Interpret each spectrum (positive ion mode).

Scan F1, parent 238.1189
above 50% of base peak: 84.0809 [C5H10N+ (loss of C6H6N2O3)],126.0913 [C7H12NO+ (loss of C4H4N2O2)],170.0813 [C8H12NO3+ (loss of C3H4N2)] | 15-50%: 128.0705 [C6H10NO2+ (loss of C5H6N2O)] | below 15%: 82.0653 [C5H8N+ (loss of C6H8N2O3)],95.0606,100.0756,101.0598,108.0808 [C7H10N+ (loss of C4H6N2O3)],110.0601 [C6H8NO+ (loss of C5H8N2O2)],112.0393,124.0756 [C7H10NO+ (loss of C4H6N2O2)],152.0705 [C8H10NO2+ (loss of C3H6N2O)],152.1185,194.1288 [C10H16N3O+ (loss of CO2)]
-> Likely formula C11H15N3O3 ([M+H]+, ion C11H16N3O3+). tR 2.2 min.

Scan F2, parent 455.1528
above 50% of base peak: 137.0597 [C8H9O2+] | 15-50%: 157.0472 [C5H10NaO4+],159.0418 [C8H8NaO2+],455.1500 [C19H28NaO11+ precursor] | below 15%: 122.0367,185.0421 [C6H10NaO5+],319.0997 [C11H20NaO9+ (loss of C8H8O2)],339.1048 [C14H20NaO8+ (loss of C5H8O3)],426.0725
-> Likely formula C19H28O11 ([M+Na]+, ion C19H28NaO11+). tR 1.7 min.

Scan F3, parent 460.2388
above 50% of base peak: 149.1173 [C7H17O3+] | 15-50%: 85.0286 [C4H5O2+],97.0284 [C5H5O2+],117.0909 [C6H13O2+],131.1067 [C7H15O2+] | below 15%: 78.9978,97.9937,109.0285,115.0391 [C5H7O3+],120.1324,127.0389 [C6H7O3+],133.0495 [C5H9O4+],145.0497 [C6H9O4+],163.0603,223.0604,224.7714,241.0703
-> Likely formula C18H34O12 ([M+NH4]+, ion C18H38NO12+). tR 1.6 min.

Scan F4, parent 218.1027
above 50% of base peak: 172.0969 [C8H14NO3+ (loss of CH2O2)] | 15-50%: 86.0965 [C5H12N+ (loss of C4H4O5)],104.0342 [C3H6NO3+ (loss of C6H10O2)],116.0342 [C4H6NO3+ (loss of C5H10O2)] | below 15%: 87.0076,112.0395 [C5H6NO2+ (loss of C4H10O3)],112.0758,130.0865,132.1022,154.0863 [C8H12NO2+ (loss of CH2O2 + H2O)]
-> Likely formula C9H15NO5 ([M+H]+, ion C9H16NO5+). Likely class: Carboxylic acids and derivatives. tR 1.9 min.
Candidates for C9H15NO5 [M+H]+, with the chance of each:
- 2-[(2-carboxyacetyl)amino]-4-methylpentanoic acid, CC(C)CC(NC(=O)CC(=O)O)C(=O)O (in silico) (20%)
- none of these (80%)

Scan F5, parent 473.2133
above 50% of base peak: 144.0806 [C10H10N+],162.0914 [C10H12NO+],186.0913 [C12H12NO+],204.1021 [C12H14NO2+] | 15-50%: 85.0286 [C4H5O2+],97.0285 [C5H5O2+],158.0966 [C11H12N+],258.1120 [C15H16NO3+],276.1230 [C15H18NO4+ (loss of C6H15NO6)],288.1232,306.1331 [C16H20NO5+ (loss of C5H13NO5)] | below 15%: 115.0388 [C5H7O3+],133.0497 [C5H9O4+],160.0756 [C10H10NO+],240.1018 [C15H14NO2+],283.3234,420.1631,438.1752 [C21H28NO9+ (loss of H2O + NH3)]
-> Likely formula C21H29NO10 ([M+NH4]+, ion C21H33N2O10+). tR 2.3 min.

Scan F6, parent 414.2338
above 50% of base peak: 85.0285 [C4H5O2+],97.0285 [C5H5O2+],145.0496 [C6H9O4+] | 15-50%: 115.0390 [C5H7O3+],127.0390 [C6H7O3+],133.0495 [C5H9O4+],163.0602 [C6H11O5+] | below 15%: 81.0337 [C5H5O+],87.0442 [C4H7O2+],91.0390 [C3H7O3+],99.0440 [C5H7O2+],109.0285 [C6H5O2+],121.0284 [C7H5O2+],150.0763,223.0606 [C11H11O5+ (loss of C6H25NO5)],241.0709,259.0813,265.1645 [C12H25O6+ (loss of C5H11NO4)]
-> Likely formula C17H32O10 ([M+NH4]+, ion C17H36NO10+). Likely class: Fatty Acyls. tR 2.4 min.
Candidates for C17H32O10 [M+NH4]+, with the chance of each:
- hexyl 6-O-pentopyranosylhexopyranoside, CCCCCCOC1OC(COC2OCC(O)C(O)C2O)C(O)C(O)C1O (42%)
- 1-Hexanol arabinosylglucoside, CCCCCCOC1OC(COC2OC(CO)C(O)C2O)C(O)C(O)C1O (9%)
- none of these (49%)

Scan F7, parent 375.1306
above 50% of base peak: 243.0878 [C12H11N4O2+ (loss of C5H8O4)],375.1302 [C17H19N4O6+ precursor] | 15-50%: 97.0285 [C5H5O2+],137.0596 [C8H9O2+],285.0977 [C14H13N4O3+ (loss of C3H6O3)],357.1200 [C17H17N4O5+ (loss of H2O)] | below 15%: 85.0285 [C4H5O2+],115.0386 [C5H7O3+],172.0864 [C10H10N3+],200.0826,214.0983,216.0774 [C11H10N3O2+ (loss of C6H9NO4)],244.0733,260.1033,269.8201,297.0994,327.9457,339.1090 [C17H15N4O4+ (loss of 2 H2O)]
-> Likely formula C17H18N4O6 ([M+H]+, ion C17H19N4O6+). Likely class: Pteridines and derivatives. tR 2.1 min.
Candidates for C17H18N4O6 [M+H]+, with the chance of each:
- Cc1cc2nc3c(=O)[nH]c(=O)nc-3n(CC(O)C(O)C(=O)CO)c2cc1C (30%)
- Cc1cc2nc3c(=O)[nH]c(=O)nc-3n(CC3OC(O)C(O)C3O)c2cc1C (12%)
- none of these (58%)

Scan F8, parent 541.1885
above 50% of base peak: 107.0492 [C7H7O+],301.0888 [C11H18NaO8+],541.1892 [C23H34NaO13+ precursor] | 15-50%: 425.1416 [C18H26NaO10+ (loss of C5H8O3)] | below 15%: 97.0284 [C5H5O2+],127.0392 [C6H7O3+],157.0471 [C5H10NaO4+],273.0948 [C10H18NaO7+],280.1873,326.8239
-> Likely formula C23H34O13 ([M+Na]+, ion C23H34NaO13+). tR 2.1 min.

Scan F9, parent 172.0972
above 50% of base peak: 84.0809 [C5H10N+ (loss of C3H4O3)],126.0914 [C7H12NO+ (loss of CH2O2)],130.0863 [C6H12NO2+ (loss of C2H2O)],172.0968 [C8H14NO3+ precursor] | 15-50%: 108.0808 [C7H10N+ (loss of CH2O2 + H2O)] | below 15%: 86.0602 [C4H8NO+ (loss of C4H6O2)],86.0965 [C5H12N+ (loss of C3H2O3)],89.0708,104.0341 [C3H6NO3+ (loss of C5H8)],107.9505,112.0394 [C5H6NO2+ (loss of C3H8O)],112.0757 [C6H10NO+ (loss of C2H4O2)],114.0551 [C5H8NO2+ (loss of C3H6O)],116.0341,125.9609,130.9662,148.9772,154.0856
-> The ion is C8H14NO3+. Likely class: Carboxylic acids and derivatives. Possibly formed in the source. tR 1.9 min.

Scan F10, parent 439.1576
above 50% of base peak: 107.0492 [C7H7O+],171.0628 [C6H12NaO4+] | 15-50%: 439.1568 [C19H28NaO10+ precursor] | below 15%: 108.8630,129.0310 [C7H6NaO+],163.8125,185.0418 [C6H10NaO5+],205.1836,309.0945 [C13H18NaO7+ (loss of C6H10O3)],333.1147 [C12H22NaO9+ (loss of C7H6O)]
-> Likely formula C19H28O10 ([M+Na]+, ion C19H28NaO10+). Likely class: Organooxygen compounds. tR 1.9 min.
Candidates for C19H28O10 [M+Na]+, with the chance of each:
- CCC(C)(O)C(O)C(=O)OCc1ccc(OC2OC(CO)C(O)C(O)C2O)cc1 (30%)
- CCC(O)(C(=O)OCc1ccc(OC2OC(CO)C(O)C(O)C2O)cc1)C(C)O (in silico) (3%)
- none of these (67%)

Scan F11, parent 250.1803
above 50% of base peak: 91.0543 [C7H7+ (loss of C8H17NO2)],250.1802 [C15H24NO2+ precursor] | 15-50%: 158.1178 [C8H16NO2+ (loss of C7H8)]
-> Likely formula C15H24NO2 ([M]+, ion C15H24NO2+). tR 2.0 min.
Candidates, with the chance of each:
- C[N+](C)(CCCCCC(=O)O)Cc1ccccc1 as [M]+ (in silico) (21%)
- 8-(benzylamino)octanoic acid, O=C(O)CCCCCCCNCc1ccccc1 as [M+H]+ (3%)
- none of these (76%)

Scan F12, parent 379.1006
above 50% of base peak: 185.0419 [C6H10NaO5+ (loss of C10H10O4)],379.1001 [C16H20NaO9+ precursor] | 15-50%: 217.0476 [C10H10NaO4+ (loss of C6H10O5)] | below 15%: 81.9338,129.0322,159.9546,177.9664,195.9772,199.0360 [C10H8NaO3+ (loss of C6H12O6)],259.1171 [C12H19O6+ (loss of C4HNaO3)],270.9898,288.9981
-> Likely formula C16H20O9 ([M+Na]+, ion C16H20NaO9+). tR 1.9 min.
Candidates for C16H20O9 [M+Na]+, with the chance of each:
- Feruloyl Hexoside, COc1cc(C=CC(=O)OC2OC(CO)C(O)C(O)C2O)ccc1O (13%)
- COc1cc(C=CC(=O)O)ccc1OC1OC(CO)C(O)C(O)C1O (9%)
- COc1ccc(C=CC(=O)OC2OC(CO)C(O)C(O)C2O)cc1O (4%)
- COc1ccc(C=CC(=O)O)cc1OC1OC(CO)C(O)C(O)C1O (4%)
- none of these (70%)

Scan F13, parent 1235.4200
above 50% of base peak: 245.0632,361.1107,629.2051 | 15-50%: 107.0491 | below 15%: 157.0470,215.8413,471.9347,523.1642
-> Unknown. tR 2.1 min.

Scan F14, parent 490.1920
above 50% of base peak: 124.0393 [C6H6NO2+],196.0968 [C10H14NO3+] | 15-50%: 358.1494 [C16H24NO8+ (loss of C5H8O4)] | below 15%: 85.0287 [C4H5O2+],97.0284,106.0285,127.0391,145.0495,178.0863,490.1939 [C21H32NO12+ precursor]
-> The ion is C21H32NO12+. Likely class: Pyridines and derivatives. tR 1.8 min.

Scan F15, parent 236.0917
above 50% of base peak: 121.0285 [C7H5O2+ (loss of C5H9NO2)] | 15-50%: 116.0707 [C5H10NO2+ (loss of C7H4O2)] | below 15%: 159.0654 [C7H11O4+ (loss of C5H3N)],236.0916 [C12H14NO4+ precursor]
-> Likely formula C12H13NO4 ([M+H]+, ion C12H14NO4+). tR 2.1 min.

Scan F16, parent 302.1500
above 50% of base peak: 159.0918 [C10H11N2+ (loss of C6H9NO3)],285.1233 [C16H17N2O3+ (loss of NH3)] | 15-50%: 114.0550,116.0707,132.0808 [C9H10N+ (loss of C7H10N2O3)],144.0810 [C10H10N+ (loss of C6H10N2O3)],170.0600 [C11H8NO+ (loss of C5H12N2O2)] | below 15%: 85.0287,125.0712,127.0400,130.0648,145.0492,171.0767,172.0760,188.0705,239.1183,257.1281 [C15H17N2O2+ (loss of CH3NO)],302.1499 [C16H20N3O3+ precursor]
-> Tentative: trp-pro (C16H19N3O3, [M+H]+), NC(Cc1c[nH]c2ccccc12)C(=O)N1CCCC1C(=O)O, or a close isomer. Class: Organic acids and derivatives > Carboxylic acids and derivatives. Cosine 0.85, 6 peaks. tR 2.2 min.

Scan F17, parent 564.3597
above 50% of base peak: 89.0598 [C4H9O2+ (*CCOCCO)],133.0857 [C6H13O3+ (*CCOCCOCCO)] | 15-50%: 177.1122 [C8H17O4+ (*CCOCCOCCOCCO)] | below 15%: 82.0055,87.0440 [C4H7O2+],101.9844,110.8715,163.0517,218.8893,288.2599,456.3997
-> C24H50O13, seen as [M+NH4]+; assigned to dodecaethylene glycol, OCCOCCOCCOCCOCCOCCOCCOCCOCCOCCOCCOCCO. Likely class: Organooxygen compounds. tR 2.4 min.
Candidates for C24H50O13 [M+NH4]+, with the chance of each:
- dodecaethylene glycol, OCCOCCOCCOCCOCCOCCOCCOCCOCCOCCOCCOCCO (95%)
- none of these (5%)

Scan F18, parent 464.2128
above 50% of base peak: 85.0285 [C4H5O2+],97.0285 [C5H5O2+],135.0804 [C9H11O+],145.0497 [C6H9O4+] | 15-50%: 95.0491 [C6H7O+],107.0493 [C7H7O+],115.0392 [C5H7O3+],127.0391 [C6H7O3+],133.0495 [C5H9O4+],153.0911 [C9H13O2+] | below 15%: 165.0904 [C10H13O2+],177.0912 [C11H13O2+],179.0709 [C10H11O3+],219.1032,231.1019 [C14H15O3+],241.0703 [C11H13O6+],259.0811 [C11H15O7+],267.1238 [C14H19O5+ (loss of C6H15NO6)]
-> Likely formula C20H30O11 ([M+NH4]+, ion C20H34NO11+). tR 2.4 min.

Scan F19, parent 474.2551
above 50% of base peak: 163.1330 [C8H19O3+] | 15-50%: 89.0598 [C4H9O2+],107.0703 [C4H11O3+] | below 15%: 83.0857,85.0285 [C4H5O2+],97.0285 [C5H5O2+],101.0962 [C6H13O+],109.0283,115.0389 [C5H7O3+],127.0390 [C6H7O3+],133.0495 [C5H9O4+],145.0496 [C6H9O4+],163.0602,241.0705,447.3458
-> Likely formula C19H36O12 ([M+NH4]+, ion C19H40NO12+). Likely class: Organooxygen compounds. tR 2.2 min.

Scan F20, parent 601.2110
above 50% of base peak: 107.0492 [C7H7O+],203.0527 [C6H12NaO6+],333.1154 [C12H22NaO9+],601.2109 [C25H38NaO15+ precursor] | below 15%: 85.0851,112.0255,171.0630,172.9895,275.1228,366.8805,377.1587,495.1643
-> Likely formula C25H38O15 ([M+Na]+, ion C25H38NaO15+). Likely class: Organooxygen compounds. tR 1.9 min.
Candidates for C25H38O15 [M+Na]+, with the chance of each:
- CCC(C)(OC1OC(CO)C(O)C(O)C1O)C(O)C(=O)OCc1ccc(OC2OC(CO)C(O)C(O)C2O)cc1 (in silico) (11%)
- CCC(C)(O)C(OC1OC(CO)C(O)C(O)C1O)C(=O)OCc1ccc(OC2OC(CO)C(O)C(O)C2O)cc1 (in silico) (3%)
- none of these (86%)

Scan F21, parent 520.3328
above 50% of base peak: 89.0598 [C4H9O2+ (*CCOCCO)],133.0859 [C6H13O3+ (*CCOCCOCCO)] | below 15%: 87.0441 [C4H7O2+],131.0703 [C6H11O3+],177.1120 [C8H17O4+ (*CCOCCOCCOCCO)],204.9462,384.8016,503.3006
-> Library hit: undecaethylene glycol; C22H46O12; [M+NH4]+; OCCOCCOCCOCCOCCOCCOCCOCCOCCOCCOCCO. Class: Organic oxygen compounds > Organooxygen compounds. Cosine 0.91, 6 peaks. tR 2.3 min.

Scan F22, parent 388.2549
above 50% of base peak: 89.0598 [C4H9O2+ (*CCOCCO)],133.0859 [C6H13O3+ (*CCOCCOCCO)] | 15-50%: 177.1122 [C8H17O4+ (*CCOCCOCCOCCO)],371.2279 [C16H35O9+ (loss of NH3)] | below 15%: 87.0442,221.1385,239.1493,283.1756,327.2021
-> C16H34O9, seen as [M+NH4]+; assigned to Octaethylene glycol, OCCOCCOCCOCCOCCOCCOCCOCCO. Likely class: Organooxygen compounds. tR 2.0 min.
Candidates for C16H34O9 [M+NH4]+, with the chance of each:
- Octaethylene glycol, OCCOCCOCCOCCOCCOCCOCCOCCO (91%)
- none of these (9%)

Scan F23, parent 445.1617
above 50% of base peak: 445.1615 [C17H30N2NaO8S+ precursor] | 15-50%: 301.1188,383.1613 [C16H28N2NaO5S+ (loss of CH2O3)] | below 15%: 171.0565 [C5H12N2NaOS+],213.0672,253.0979 [C10H18N2NaO2S+ (loss of C7H12O6)],267.1316 [C11H20N2NaO4+ (loss of C6H10O4S)],269.0578 [C9H14N2NaO4S+ (loss of C8H16O4)],281.0922,283.1083 [C11H20N2NaO3S+ (loss of C6H10O5)],298.0718,309.0896 [C14H17N2O4S+ (loss of C3H13NaO4)],315.0977 [C11H20N2NaO5S+ (loss of C6H10O3)],343.0953,343.1304 [C13H24N2NaO5S+ (loss of C4H6O3)],365.1493 [C16H26N2NaO4S+ (loss of CH4O4)],385.1410 [C15H26N2NaO6S+ (loss of C2H4O2)],427.1509 [C17H28N2NaO7S+ (loss of H2O)]
-> Likely formula C17H30N2O8S ([M+Na]+, ion C17H30N2NaO8S+). This ion alone may not settle the call. tR 2.0 min.

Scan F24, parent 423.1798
above 50% of base peak: 149.0745 [C5H13N2OS+],293.1164 [C11H21N2O5S+ (loss of C6H10O3)] | 15-50%: 102.0373 [C4H8NS+],180.0656 [C9H10NO3+],405.1691 [C17H29N2O7S+ (loss of H2O)] | below 15%: 78.0374 [C2H8NS+],103.0390 [C4H7O3+],120.0476 [C4H10NOS+],126.0550 [C6H8NO2+],127.0390 [C6H7O3+],131.0637 [C5H11N2S+],132.0477 [C5H10NOS+],159.0589,175.0537,198.0761 [C9H12NO4+],231.1163 [C10H19N2O2S+ (loss of C7H12O6)],261.1266 [C11H21N2O3S+ (loss of C6H10O5)],275.1061
-> Likely formula C17H30N2O8S ([M+H]+, ion C17H31N2O8S+). tR 2.0 min.
Candidates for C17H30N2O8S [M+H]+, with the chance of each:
- CC(C)(CO)C(O)C(=O)NCCC(=O)NCCSC(=O)CC(O)CCC(=O)O (11%)
- CC(O)(CC(=O)O)CC(=O)SCCNC(=O)CCNC(=O)C(O)C(C)(C)CO (in silico) (5%)
- none of these (84%)

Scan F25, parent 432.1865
above 50% of base peak: 85.0285 [C4H5O2+],97.0284 [C5H5O2+],115.0391 [C5H7O3+],121.0649 [C8H9O+],127.0391 [C6H7O3+],133.0498 [C5H9O4+],145.0497 [C6H9O4+] | below 15%: 87.0441 [C4H7O2+],107.0489 [C7H7O+],109.0285 [C6H5O2+],132.0658,150.0764 [C5H12NO4+],163.0603 [C6H11O5+],177.0537 [C10H9O3+],223.0596 [C11H11O5+],241.0710 [C11H13O6+ (loss of C8H17NO4)],259.0829,303.3061
-> Likely formula C19H26O10 ([M+NH4]+, ion C19H30NO10+). tR 2.3 min.
Candidates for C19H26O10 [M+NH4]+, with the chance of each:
- Ptelatoside A, C=Cc1ccc(OC2OC(COC3OCC(O)C(O)C3O)C(O)C(O)C2O)cc1 (18%)
- C=Cc1ccc(OC2OC(COC3OCC(O)(CO)C3O)C(O)C(O)C2O)cc1 (10%)
- none of these (72%)

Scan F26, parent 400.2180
above 50% of base peak: 85.0286 [C4H5O2+],97.0285 [C5H5O2+],145.0496 [C6H9O4+] | 15-50%: 115.0390 [C5H7O3+],127.0390 [C6H7O3+],133.0496 [C5H9O4+],163.0603 [C6H11O5+] | below 15%: 81.0338,87.0443 [C4H7O2+],91.0390 [C3H7O3+],99.0441 [C5H7O2+],109.0284 [C6H5O2+],199.0599,223.0606,241.0704,251.1494 [C11H23O6+ (loss of C5H11NO4)],259.0813,295.1024
-> Likely formula C16H30O10 ([M+NH4]+, ion C16H34NO10+). Likely class: Fatty Acyls. tR 2.0 min.
Candidates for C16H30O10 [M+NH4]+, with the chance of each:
- CC(C)CCOC1OC(COC2OCC(O)C(O)C2O)C(O)C(O)C1O (13%)
- CCCCCOC1OC(COC2OCC(O)C(O)C2O)C(O)C(O)C1O (in silico) (7%)
- none of these (80%)

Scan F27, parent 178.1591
above 50% of base peak: 178.1590 [C12H20N+ precursor] | below 15%: 88.0215,91.0541 [C7H7+ (loss of C5H13N)],119.0492,121.0885 [C8H11N+•],134.0963 [C9H12N+ (loss of C3H8)],135.1040 [C9H13N+•],149.1196 [C10H15N+•],172.9524
-> Likely formula C12H19N ([M+H]+, ion C12H20N+). tR 2.3 min.

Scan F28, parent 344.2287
above 50% of base peak: 89.0598 [C4H9O2+ (*CCOCCO)],133.0860 [C6H13O3+ (*CCOCCOCCO)] | 15-50%: 147.0441 [C9H7O2+ (loss of C5H27NO6)],165.0548 [C9H9O3+ (loss of C5H25NO5)],177.1123 [C8H17O4+ (*CCOCCOCCOCCO)],327.2014 [C14H31O8+ (loss of NH3)] | below 15%: 87.0442,116.0707,180.1168,201.1232,221.1383,239.1496,283.1737,327.1656
-> C14H30O8, seen as [M+NH4]+; assigned to heptaethylene glycol, OCCOCCOCCOCCOCCOCCOCCO. Likely class: Organooxygen compounds. tR 1.8 min.
Candidates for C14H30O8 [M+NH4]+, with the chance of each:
- heptaethylene glycol, OCCOCCOCCOCCOCCOCCOCCO (94%)
- none of these (6%)

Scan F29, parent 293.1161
above 50% of base peak: 149.0744 [C5H13N2OS+ (loss of C6H8O4)],293.1161 [C11H21N2O5S+ precursor] | 15-50%: 102.0372 [C4H8NS+ (loss of C7H13NO5)],103.0389 [C4H7O3+ (loss of C7H14N2O2S)],126.0549 [C6H8NO2+ (loss of C5H13NO3S)],131.0636 [C5H11N2S+ (loss of C6H10O5)],180.0655 [C9H10NO3+ (loss of C2H11NO2S)] | below 15%: 78.0373 [C2H8NS+],85.0284 [C4H5O2+],114.0376,114.0546,120.0478 [C4H10NOS+ (loss of C7H11NO4)],127.0393 [C6H7O3+ (loss of C5H14N2O2S)],132.0478 [C5H10NOS+ (loss of C6H11NO4)],154.0863 [C8H12NO2+ (loss of C3H9NO3S)],198.0761 [C9H12NO4+ (loss of C2H9NOS)],231.1165 [C10H19N2O2S+ (loss of CH2O3)],275.1053 [C11H19N2O4S+ (loss of H2O)]
-> The ion is C11H21N2O5S+. tR 2.0 min.

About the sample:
Source: Cucumis melo
Instrument: Q Exactive
Preparation in this study: Melon root extracts analysed by LC-MS/MS on a Q Exactive; root sections start, middle and end sampled 5 days after bacterization.
Time: 5 days
Material: root, end section
Data set: bacterized roots
